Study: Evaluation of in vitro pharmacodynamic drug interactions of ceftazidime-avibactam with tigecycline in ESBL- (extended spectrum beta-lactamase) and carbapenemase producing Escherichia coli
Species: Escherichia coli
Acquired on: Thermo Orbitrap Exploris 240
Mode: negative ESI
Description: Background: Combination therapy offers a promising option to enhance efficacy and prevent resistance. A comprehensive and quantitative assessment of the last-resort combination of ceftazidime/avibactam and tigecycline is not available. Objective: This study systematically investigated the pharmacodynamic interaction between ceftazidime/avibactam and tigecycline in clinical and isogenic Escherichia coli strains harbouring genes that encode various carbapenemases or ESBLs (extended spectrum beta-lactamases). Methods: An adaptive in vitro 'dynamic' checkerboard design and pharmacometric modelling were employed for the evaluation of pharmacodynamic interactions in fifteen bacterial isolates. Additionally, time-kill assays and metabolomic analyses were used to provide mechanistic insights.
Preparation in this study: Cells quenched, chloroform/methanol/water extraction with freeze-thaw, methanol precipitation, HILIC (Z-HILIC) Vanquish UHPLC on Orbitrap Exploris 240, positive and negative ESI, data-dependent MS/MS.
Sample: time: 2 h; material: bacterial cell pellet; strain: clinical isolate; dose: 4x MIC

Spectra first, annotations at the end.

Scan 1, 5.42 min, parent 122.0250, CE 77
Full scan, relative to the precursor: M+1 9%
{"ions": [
  {"mass": 45.9710, "I": 19},
  {"mass": 60.9388, "I": 19},
  {"mass": 78.0352, "I": 65, "assignment": "C5H4N- loss of CO2"},
  {"mass": 108.9998, "I": 20},
  {"mass": 122.0249, "I": 100, "assignment": "C6H4NO2- precursor"}
]}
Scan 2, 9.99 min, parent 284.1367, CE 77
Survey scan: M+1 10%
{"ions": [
  {"mass": 127.0523, "I": 14, "assignment": "C5H7N2O2- loss of C6H11N3O2"},
  {"mass": 198.1249, "I": 100, "assignment": "C9H16N3O2- loss of C2H2N2O2"},
  {"mass": 242.1148, "I": 36, "assignment": "C10H16N3O4- loss of CH2N2"},
  {"mass": 245.0374, "I": 17},
  {"mass": 284.1368, "I": 25, "assignment": "C11H18N5O4- precursor"}
]}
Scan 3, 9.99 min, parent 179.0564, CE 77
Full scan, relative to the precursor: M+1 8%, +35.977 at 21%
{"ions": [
  {"mass": 53.0750, "I": 49},
  {"mass": 54.9049, "I": 45},
  {"mass": 59.0141, "I": 84, "assignment": "C2H3O2- loss of C4H8O4"},
  {"mass": 85.0295, "I": 79, "assignment": "C4H5O2- loss of C2H6O4"},
  {"mass": 93.8890, "I": 54},
  {"mass": 161.0464, "I": 85, "assignment": "C6H9O5- loss of H2O"},
  {"mass": 179.0558, "I": 100, "assignment": "C6H11O6- precursor"}
]}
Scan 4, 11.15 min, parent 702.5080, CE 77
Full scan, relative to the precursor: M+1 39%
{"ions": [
  {"mass": 78.9593, "I": 19, "assignment": "O3P-"},
  {"mass": 255.2331, "I": 37, "assignment": "C16H31O2-"},
  {"mass": 267.2330, "I": 100, "assignment": "C17H31O2-"},
  {"mass": 472.1053, "I": 6},
  {"mass": 628.1999, "I": 6}
]}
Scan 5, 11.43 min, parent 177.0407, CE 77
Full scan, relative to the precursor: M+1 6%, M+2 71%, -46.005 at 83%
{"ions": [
  {"mass": 53.9555, "I": 26},
  {"mass": 72.9932, "I": 73, "assignment": "C2HO3- loss of C4H8O3"},
  {"mass": 85.0297, "I": 100, "assignment": "C4H5O2- loss of C2H4O4"},
  {"mass": 94.0720, "I": 29},
  {"mass": 97.0296, "I": 34, "assignment": "C5H5O2- loss of CH4O4"}
]}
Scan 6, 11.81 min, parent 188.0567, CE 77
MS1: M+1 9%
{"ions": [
  {"mass": 59.0141, "I": 85, "assignment": "C2H3O2- loss of C5H7NO3"},
  {"mass": 84.1185, "I": 52},
  {"mass": 86.0119, "I": 40},
  {"mass": 102.0564, "I": 100, "assignment": "C4H8NO2- loss of C3H2O3"},
  {"mass": 128.0356, "I": 76, "assignment": "C5H6NO3- loss of C2H4O2"}
]}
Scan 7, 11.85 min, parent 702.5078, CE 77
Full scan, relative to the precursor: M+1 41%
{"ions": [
  {"mass": 78.9594, "I": 19, "assignment": "O3P-"},
  {"mass": 95.0497, "I": 5, "assignment": "C6H7O-"},
  {"mass": 255.2326, "I": 29, "assignment": "C16H31O2-"},
  {"mass": 267.2333, "I": 100, "assignment": "C17H31O2-"},
  {"mass": 653.6902, "I": 6}
]}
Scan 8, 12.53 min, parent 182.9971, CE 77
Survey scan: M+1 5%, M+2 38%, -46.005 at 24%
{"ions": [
  {"mass": 45.0628, "I": 27},
  {"mass": 79.9573, "I": 48},
  {"mass": 80.9655, "I": 100, "assignment": "HO3S- loss of C4H6O3"},
  {"mass": 83.0252, "I": 64},
  {"mass": 101.0252, "I": 43, "assignment": "C4H5O3- loss of H2O3S"},
  {"mass": 182.9990, "I": 41, "assignment": "C4H7O6S- precursor"}
]}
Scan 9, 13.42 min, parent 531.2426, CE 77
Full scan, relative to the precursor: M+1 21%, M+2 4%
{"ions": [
  {"mass": 88.0406, "I": 65, "assignment": "C3H6NO2-"},
  {"mass": 127.0514, "I": 26, "assignment": "C5H7N2O2-"},
  {"mass": 128.0356, "I": 21, "assignment": "C5H6NO3-"},
  {"mass": 154.0991, "I": 31, "assignment": "C7H12N3O-"},
  {"mass": 216.1000, "I": 53, "assignment": "C8H14N3O4-"},
  {"mass": 331.1620, "I": 19},
  {"mass": 398.2066, "I": 17},
  {"mass": 469.2393, "I": 19},
  {"mass": 513.2297, "I": 41},
  {"mass": 531.2401, "I": 100, "assignment": "C21H35N6O10- precursor"}
]}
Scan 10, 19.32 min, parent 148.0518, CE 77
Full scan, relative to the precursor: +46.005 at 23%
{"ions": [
  {"mass": 65.0148, "I": 83, "assignment": "C3HN2- loss of C4H5NO"},
  {"mass": 106.0414, "I": 43, "assignment": "C5H4N3- loss of C2H2O"},
  {"mass": 115.9478, "I": 34},
  {"mass": 148.0522, "I": 100, "assignment": "C7H6N3O- precursor"}
]}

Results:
1 (122.0250): C6H4NO2-; most likely C6H5NO2 as [M-H]-. No structure assigned.
Chance of each structure for C6H5NO2 [M-H]-: nicotinic acid, O=C(O)c1cccnc1: 39%; Isonicotinic acid, O=C(O)c1ccncc1: 16%; 5-cyanopenta-2,4-dienoic acid, N#CC=CC=CC(=O)O: 3%; something else: 42%
2 (284.1367): C11H18N5O4-; most likely C11H19N5O4 as [M-H]-. No structure assigned. Class: Carboxylic acids and derivatives.
Chance of each structure for C11H19N5O4 [M-H]-: NC(N)=NCCCC(NC(=O)C1CCC(=O)N1)C(=O)O: 49%; cyclo(L-arginyl-glutamyl), N=C(N)NCCCC1NC(=O)C(CCC(=O)O)NC1=O: 16%; something else: 35%
3 (179.0564): Ion formula C6H11O6-; adduct and structure open.
4 (702.5080): C38H73NO8P-; most likely C38H74NO8P as [M-H]-. No structure assigned. Class: Glycerophospholipids.
5 (177.0407): Ion formula C6H9O6-; adduct and structure open. Confidence 0.99.
6 (188.0567): Ion formula C7H10NO5-; adduct and structure open.
7 (702.5078): C38H73NO8P-; most likely C38H74NO8P as [M-H]-. No structure assigned. Class: Glycerophospholipids. Confidence 0.99.
8 (182.9971): Ion formula C4H7O6S-; adduct and structure open.
9 (531.2426): C21H35N6O10-; most likely C21H36N6O10 as [M-H]-. No structure assigned. Class: Carboxylic acids and derivatives.
Chance of each structure for C21H36N6O10 [M-H]-: CC(N)C(=O)NC(CCC(=O)NC(CCCC(N)C(=O)O)C(=O)NC(C)C(=O)NC(C)C(=O)O)C(=O)O: 18%; something else: 82%
10 (148.0518): C7H6N3O-; most likely C7H7N3O as [M-H]-. No structure assigned.
Chance of each structure for C7H7N3O [M-H]-: 1-(2-oxopropyl)pyrazole-4-carbonitrile, CC(=O)Cn1cc(C#N)cn1: 8%; 7-methyl-8H-imidazo[1,2-a]pyrimidin-5-one, Cc1cc(=O)n2ccnc2[nH]1: 5%; 5-methyl-1H-pyrazolo[1,5-a]pyrimidin-7-one, Cc1cc(=O)n2[nH]ccc2n1: 5%; something else: 82%
